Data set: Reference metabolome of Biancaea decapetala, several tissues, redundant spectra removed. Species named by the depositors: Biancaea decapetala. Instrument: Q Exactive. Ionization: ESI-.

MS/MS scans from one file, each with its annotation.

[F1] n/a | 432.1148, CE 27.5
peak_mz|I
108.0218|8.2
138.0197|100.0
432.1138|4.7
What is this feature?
C17H22NO12-; most likely C17H23NO12 as [M-H]-. No structure assigned.
Peak assignments: m/z 432.1138 C17H22NO12- precursor; m/z 138.0197 C6H4NO3-
Structure candidates for C17H23NO12 [M-H]-, most likely first: O=[N+]([O-])c1ccc(OC2OC(COC3OCC(O)C(O)C3O)C(O)C(O)C2O)cc1, p=0.46; O=[N+]([O-])c1ccc(OC2OC(COC3OC(CO)C(O)C3O)C(O)C(O)C2O)cc1, p=0.08; O=[N+]([O-])c1ccc(OC2OC(COC3OCC(O)(CO)C3O)C(O)C(O)C2O)cc1 (in silico), p=0.04; other, p=0.42

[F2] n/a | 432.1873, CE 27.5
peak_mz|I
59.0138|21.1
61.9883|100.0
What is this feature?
Best ion formula, uncertain: C19H30NO10-.
Peak assignments: m/z 59.0138 C2H3O2-

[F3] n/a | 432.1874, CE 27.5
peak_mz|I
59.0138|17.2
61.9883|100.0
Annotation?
Best ion formula, uncertain: C19H30NO10-.
Peak assignments: m/z 59.0138 C2H3O2-

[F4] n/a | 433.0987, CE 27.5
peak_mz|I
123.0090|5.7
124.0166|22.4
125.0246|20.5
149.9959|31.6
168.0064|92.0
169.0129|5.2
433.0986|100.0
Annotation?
Best ion formula, uncertain: C17H21O13-.
Peak assignments: m/z 433.0986 C17H21O13- precursor; m/z 168.0064 C7H4O5-•; m/z 125.0246 C6H5O3-; m/z 124.0166 C6H4O3-•

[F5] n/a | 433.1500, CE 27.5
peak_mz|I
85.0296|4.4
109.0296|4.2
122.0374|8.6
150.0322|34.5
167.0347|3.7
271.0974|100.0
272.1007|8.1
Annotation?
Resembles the [M-H]- spectrum of Asebotin (COc1cc(O)c(C(=O)CCc2ccc(O)cc2)c(OC2OC(CO)C(O)C(O)C2O)c1, m/z 449.1453); the precursor differs by -O. Ion C22H25O9-, neutral C22H26O9. The link is tentative.
Peak assignments: m/z 271.0974 C16H15O4-; m/z 150.0322 C8H6O3-•; m/z 109.0296 C6H5O2-

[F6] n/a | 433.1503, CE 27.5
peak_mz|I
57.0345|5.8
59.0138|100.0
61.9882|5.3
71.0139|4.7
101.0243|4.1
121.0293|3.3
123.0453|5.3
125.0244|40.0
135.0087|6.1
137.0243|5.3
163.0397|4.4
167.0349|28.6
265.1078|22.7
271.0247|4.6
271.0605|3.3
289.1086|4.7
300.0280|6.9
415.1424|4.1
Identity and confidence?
Best ion formula, uncertain: C22H25O9-.
Peak assignments: m/z 289.1086 C16H17O5-; m/z 265.1078 C14H17O5-; m/z 167.0349 C8H7O4-; m/z 163.0397 C9H7O3-; m/z 137.0243 C7H5O3-; m/z 125.0244 C6H5O3-; m/z 123.0453 C7H7O2-; m/z 101.0243 C4H5O3-; m/z 71.0139 C3H3O2-; m/z 59.0138 C2H3O2-; m/z 57.0345 C3H5O-

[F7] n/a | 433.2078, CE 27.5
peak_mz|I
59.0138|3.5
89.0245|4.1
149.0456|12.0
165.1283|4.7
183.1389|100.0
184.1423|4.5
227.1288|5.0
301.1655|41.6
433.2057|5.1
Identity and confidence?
Ion formula C20H33O10-; adduct and structure open.
Peak assignments: m/z 433.2057 C20H33O10- precursor; m/z 301.1655 C15H25O6-; m/z 227.1288 C12H19O4-; m/z 183.1389 C11H19O2-; m/z 165.1283 C11H17O-; m/z 149.0456 C5H9O5-; m/z 89.0245 C3H5O3-

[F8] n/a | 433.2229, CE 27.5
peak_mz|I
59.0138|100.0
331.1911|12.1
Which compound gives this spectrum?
C24H33O7-; most likely C24H34O7 as [M-H]-. No structure assigned.
Peak assignments: m/z 331.1911 C20H27O4-; m/z 59.0138 C2H3O2-

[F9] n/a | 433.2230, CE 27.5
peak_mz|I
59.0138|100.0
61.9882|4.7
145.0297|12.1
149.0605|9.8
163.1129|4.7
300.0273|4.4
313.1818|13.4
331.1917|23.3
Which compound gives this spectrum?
C24H33O7-; most likely C24H34O7 as [M-H]-. No structure assigned. Likely class: Prenol lipids.
Peak assignments: m/z 331.1917 C20H27O4-; m/z 313.1818 C20H25O3-; m/z 163.1129 C11H15O-; m/z 149.0605 C9H9O2-; m/z 145.0297 C9H5O2-; m/z 59.0138 C2H3O2-

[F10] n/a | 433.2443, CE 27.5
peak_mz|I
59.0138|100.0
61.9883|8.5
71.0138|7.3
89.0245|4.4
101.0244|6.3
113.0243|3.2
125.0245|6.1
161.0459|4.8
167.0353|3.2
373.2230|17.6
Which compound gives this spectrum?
Ion formula C21H37O9-; adduct and structure open.
Peak assignments: m/z 373.2230 C19H33O7-; m/z 161.0459 C6H9O5-; m/z 125.0245 C6H5O3-; m/z 101.0244 C4H5O3-; m/z 89.0245 C3H5O3-; m/z 71.0138 C3H3O2-; m/z 59.0138 C2H3O2-

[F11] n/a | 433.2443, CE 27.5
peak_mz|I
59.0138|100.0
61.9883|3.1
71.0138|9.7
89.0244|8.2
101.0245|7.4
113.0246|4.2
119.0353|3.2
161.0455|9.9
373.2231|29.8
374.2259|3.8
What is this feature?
Ion formula C21H37O9-; adduct and structure open.
Peak assignments: m/z 373.2231 C19H33O7-; m/z 161.0455 C6H9O5-; m/z 113.0246 C5H5O3-; m/z 101.0245 C4H5O3-; m/z 89.0244 C3H5O3-; m/z 71.0138 C3H3O2-; m/z 59.0138 C2H3O2-

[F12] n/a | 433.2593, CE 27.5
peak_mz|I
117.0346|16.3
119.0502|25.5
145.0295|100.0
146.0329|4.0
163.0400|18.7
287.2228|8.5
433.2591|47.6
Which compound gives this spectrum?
C25H37O6-; most likely C25H38O6 as [M-H]-. No structure assigned.
Peak assignments: m/z 433.2591 C25H37O6- precursor; m/z 287.2228 C16H31O4-; m/z 163.0400 C9H7O3-; m/z 145.0295 C9H5O2-; m/z 119.0502 C8H7O-; m/z 117.0346 C8H5O-
Structure candidates for C25H38O6 [M-H]-, most likely first: O=C(O)CCCCCCCC(O)CCCCCCCOC(=O)C=Cc1ccc(O)cc1 (in silico), p=0.04; O=C(O)CCCCCCCCC(O)CCCCCCOC(=O)C=Cc1ccc(O)cc1 (in silico), p=0.04; O=C(O)CCCCCCCCC(CCCCCCO)OC(=O)C=Cc1ccc(O)cc1 (in silico), p=0.03; other, p=0.89

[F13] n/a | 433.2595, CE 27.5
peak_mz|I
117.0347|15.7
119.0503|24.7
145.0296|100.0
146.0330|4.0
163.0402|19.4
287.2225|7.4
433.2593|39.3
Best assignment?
Ion formula C25H37O6-; adduct and structure open.
Peak assignments: m/z 433.2593 C25H37O6- precursor; m/z 287.2225 C16H31O4-; m/z 163.0402 C9H7O3-; m/z 145.0296 C9H5O2-; m/z 119.0503 C8H7O-; m/z 117.0347 C8H5O-

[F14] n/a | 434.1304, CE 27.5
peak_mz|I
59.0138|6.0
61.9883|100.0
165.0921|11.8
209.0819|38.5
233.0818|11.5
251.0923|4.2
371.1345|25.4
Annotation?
Best ion formula, uncertain: C17H24NO12-.
Peak assignments: m/z 251.0923 C13H15O5-; m/z 233.0818 C13H13O4-; m/z 209.0819 C11H13O4-; m/z 165.0921 C10H13O2-; m/z 59.0138 C2H3O2-

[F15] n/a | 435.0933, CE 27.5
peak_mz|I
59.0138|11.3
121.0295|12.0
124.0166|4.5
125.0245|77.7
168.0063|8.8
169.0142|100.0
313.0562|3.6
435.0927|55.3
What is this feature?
C20H19O11-; most likely C20H20O11 as [M-H]-. No structure assigned.
Peak assignments: m/z 435.0927 C20H19O11- precursor; m/z 169.0142 C7H5O5-; m/z 125.0245 C6H5O3-; m/z 121.0295 C7H5O2-; m/z 59.0138 C2H3O2-
Structure candidates for C20H20O11 [M-H]-, most likely first: O=C(OCC1OC(OC(=O)c2cc(O)c(O)c(O)c2)C(O)C(O)C1O)c1ccccc1 (in silico), p=0.11; O=C(OC1OC(CO)C(O)C(O)C1OC(=O)c1ccccc1)c1cc(O)c(O)c(O)c1 (in silico), p=0.03; other, p=0.86

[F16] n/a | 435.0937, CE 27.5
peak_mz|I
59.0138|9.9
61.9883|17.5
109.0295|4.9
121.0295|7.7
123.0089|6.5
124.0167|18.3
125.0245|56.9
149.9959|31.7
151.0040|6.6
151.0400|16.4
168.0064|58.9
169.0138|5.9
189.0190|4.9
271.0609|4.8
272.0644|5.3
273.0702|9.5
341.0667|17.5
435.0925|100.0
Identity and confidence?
Ion formula C20H19O11-; adduct and structure open.
Peak assignments: m/z 435.0925 C20H19O11- precursor; m/z 341.0667 C18H13O7-; m/z 271.0609 C15H11O5-; m/z 169.0138 C7H5O5-; m/z 168.0064 C7H4O5-•; m/z 151.0400 C8H7O3-; m/z 125.0245 C6H5O3-; m/z 124.0167 C6H4O3-•; m/z 121.0295 C7H5O2-; m/z 109.0295 C6H5O2-; m/z 59.0138 C2H3O2-

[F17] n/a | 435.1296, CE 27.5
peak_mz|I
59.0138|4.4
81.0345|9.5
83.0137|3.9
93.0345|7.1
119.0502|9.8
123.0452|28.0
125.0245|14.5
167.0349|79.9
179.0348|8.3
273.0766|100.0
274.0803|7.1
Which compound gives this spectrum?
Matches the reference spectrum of Phloridzin. Formula C21H24O10, ion [M-H]-, structure O=C(CCc1ccc(O)cc1)c1c(O)cc(O)cc1OC1OC(CO)C(O)C(O)C1O. A positional isomer or stereoisomer could give the same spectrum. Class: Phenylpropanoids and polyketides > Flavonoids.
Peak assignments: m/z 273.0766 C15H13O5-; m/z 179.0348 C9H7O4-; m/z 167.0349 C8H7O4-; m/z 125.0245 C6H5O3-; m/z 123.0452 C7H7O2-; m/z 119.0502 C8H7O-; m/z 93.0345 C6H5O-; m/z 83.0137 C4H3O2-; m/z 81.0345 C5H5O-

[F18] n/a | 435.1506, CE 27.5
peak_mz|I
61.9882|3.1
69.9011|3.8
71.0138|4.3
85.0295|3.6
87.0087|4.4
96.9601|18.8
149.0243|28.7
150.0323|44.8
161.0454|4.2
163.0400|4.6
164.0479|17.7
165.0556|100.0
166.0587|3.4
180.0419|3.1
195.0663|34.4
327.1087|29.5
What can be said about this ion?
Ion formula C18H27O12-; adduct and structure open. Likely class: Organooxygen compounds.
Peak assignments: m/z 327.1087 C15H19O8-; m/z 195.0663 C10H11O4-; m/z 165.0556 C9H9O3-; m/z 164.0479 C9H8O3-•; m/z 163.0400 C9H7O3-; m/z 161.0454 C6H9O5-; m/z 150.0323 C8H6O3-•; m/z 149.0243 C8H5O3-; m/z 87.0087 C3H3O3-; m/z 71.0138 C3H3O2-
Structure candidates for C16H24O10 [M+CH3COO]-, most likely first: COc1cc(C(O)C(O)CO)ccc1OC1OC(CO)C(O)C(O)C1O, p=0.18; Guaiacylglycerol 2-glucoside, COc1cc(C(O)C(CO)OC2OC(CO)C(O)C(O)C2O)ccc1O, p=0.08; other, p=0.74

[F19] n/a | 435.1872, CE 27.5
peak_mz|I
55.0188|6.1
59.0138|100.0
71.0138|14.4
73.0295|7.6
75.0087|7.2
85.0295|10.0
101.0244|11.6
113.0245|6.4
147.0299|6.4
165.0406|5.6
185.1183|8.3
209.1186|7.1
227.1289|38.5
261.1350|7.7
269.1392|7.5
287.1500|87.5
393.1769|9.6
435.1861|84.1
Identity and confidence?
Ion formula C19H31O11-; adduct and structure open.
Peak assignments: m/z 435.1861 C19H31O11- precursor; m/z 393.1769 C17H29O10-; m/z 287.1500 C14H23O6-; m/z 269.1392 C14H21O5-; m/z 261.1350 C12H21O6-; m/z 227.1289 C12H19O4-; m/z 209.1186 C12H17O3-; m/z 185.1183 C10H17O3-; m/z 165.0406 C5H9O6-; m/z 147.0299 C5H7O5-; m/z 113.0245 C5H5O3-; m/z 101.0244 C4H5O3-; m/z 85.0295 C4H5O2-; m/z 75.0087 C2H3O3-; m/z 73.0295 C3H5O2-; m/z 71.0138 C3H3O2-; m/z 59.0138 C2H3O2-; m/z 55.0188 C3H3O-

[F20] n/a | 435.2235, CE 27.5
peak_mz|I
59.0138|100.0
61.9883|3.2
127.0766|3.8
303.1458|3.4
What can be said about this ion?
The ion is best explained as C20H35O10-.
Peak assignments: m/z 59.0138 C2H3O2-

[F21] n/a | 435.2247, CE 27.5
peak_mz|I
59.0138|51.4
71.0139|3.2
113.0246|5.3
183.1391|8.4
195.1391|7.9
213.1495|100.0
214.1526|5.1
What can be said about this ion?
Ion formula C20H35O10-; adduct and structure open. Likely class: Fatty Acyls.
Peak assignments: m/z 213.1495 C12H21O3-; m/z 195.1391 C12H19O2-; m/z 183.1391 C11H19O2-; m/z 113.0246 C5H5O3-; m/z 59.0138 C2H3O2-

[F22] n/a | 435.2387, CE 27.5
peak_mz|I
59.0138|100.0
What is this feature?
Ion formula C24H35O7-; adduct and structure open.
Peak assignments: m/z 59.0138 C2H3O2-

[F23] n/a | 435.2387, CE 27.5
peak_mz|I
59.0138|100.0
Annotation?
Ion formula C24H35O7-; adduct and structure open.
Peak assignments: m/z 59.0138 C2H3O2-

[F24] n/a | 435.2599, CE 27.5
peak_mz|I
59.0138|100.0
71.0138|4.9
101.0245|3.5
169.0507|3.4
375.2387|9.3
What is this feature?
Best ion formula, uncertain: C21H39O9-.
Peak assignments: m/z 375.2387 C19H35O7-; m/z 71.0138 C3H3O2-; m/z 59.0138 C2H3O2-

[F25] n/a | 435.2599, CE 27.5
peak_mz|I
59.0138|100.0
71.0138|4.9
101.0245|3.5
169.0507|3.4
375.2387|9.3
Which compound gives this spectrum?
Best ion formula, uncertain: C21H39O9-.
Peak assignments: m/z 375.2387 C19H35O7-; m/z 71.0138 C3H3O2-; m/z 59.0138 C2H3O2-

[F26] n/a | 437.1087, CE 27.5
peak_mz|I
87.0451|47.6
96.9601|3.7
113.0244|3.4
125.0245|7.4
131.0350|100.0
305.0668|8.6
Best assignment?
Best ion formula, uncertain: C20H21O11-.
Peak assignments: m/z 305.0668 C15H13O7-; m/z 131.0350 C5H7O4-; m/z 125.0245 C6H5O3-; m/z 87.0451 C4H7O2-

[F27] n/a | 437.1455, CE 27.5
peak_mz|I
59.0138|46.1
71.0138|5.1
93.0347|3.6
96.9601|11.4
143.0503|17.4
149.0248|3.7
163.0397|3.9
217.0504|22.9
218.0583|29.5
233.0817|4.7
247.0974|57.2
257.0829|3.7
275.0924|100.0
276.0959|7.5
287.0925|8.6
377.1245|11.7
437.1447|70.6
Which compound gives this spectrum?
Ion formula C21H25O10-; adduct and structure open.
Peak assignments: m/z 437.1447 C21H25O10- precursor; m/z 377.1245 C19H21O8-; m/z 287.0925 C16H15O5-; m/z 275.0924 C15H15O5-; m/z 247.0974 C14H15O4-; m/z 233.0817 C13H13O4-; m/z 218.0583 C12H10O4-•; m/z 217.0504 C12H9O4-; m/z 143.0503 C10H7O-; m/z 71.0138 C3H3O2-; m/z 59.0138 C2H3O2-

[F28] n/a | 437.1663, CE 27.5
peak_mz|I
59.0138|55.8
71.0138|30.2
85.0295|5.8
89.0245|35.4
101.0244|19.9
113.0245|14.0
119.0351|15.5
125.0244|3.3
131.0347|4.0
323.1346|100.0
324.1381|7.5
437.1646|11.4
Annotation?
Ion formula C18H29O12-; adduct and structure open.
Peak assignments: m/z 437.1646 C18H29O12- precursor; m/z 323.1346 C13H23O9-; m/z 131.0347 C5H7O4-; m/z 119.0351 C4H7O4-; m/z 113.0245 C5H5O3-; m/z 101.0244 C4H5O3-; m/z 89.0245 C3H5O3-; m/z 85.0295 C4H5O2-; m/z 71.0138 C3H3O2-; m/z 59.0138 C2H3O2-

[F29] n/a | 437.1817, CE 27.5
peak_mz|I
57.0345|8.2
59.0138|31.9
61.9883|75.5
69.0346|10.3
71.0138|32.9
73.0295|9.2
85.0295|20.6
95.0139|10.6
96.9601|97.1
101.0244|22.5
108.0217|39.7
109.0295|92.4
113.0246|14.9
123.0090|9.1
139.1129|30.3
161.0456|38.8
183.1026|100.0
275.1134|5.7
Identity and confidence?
Ion formula C22H29O9-; adduct and structure open.
Peak assignments: m/z 275.1134 C12H19O7-; m/z 183.1026 C10H15O3-; m/z 161.0456 C6H9O5-; m/z 139.1129 C9H15O-; m/z 113.0246 C5H5O3-; m/z 109.0295 C6H5O2-; m/z 108.0217 C6H4O2-•; m/z 101.0244 C4H5O3-; m/z 95.0139 C5H3O2-; m/z 85.0295 C4H5O2-; m/z 73.0295 C3H5O2-; m/z 71.0138 C3H3O2-; m/z 69.0346 C4H5O-; m/z 59.0138 C2H3O2-; m/z 57.0345 C3H5O-
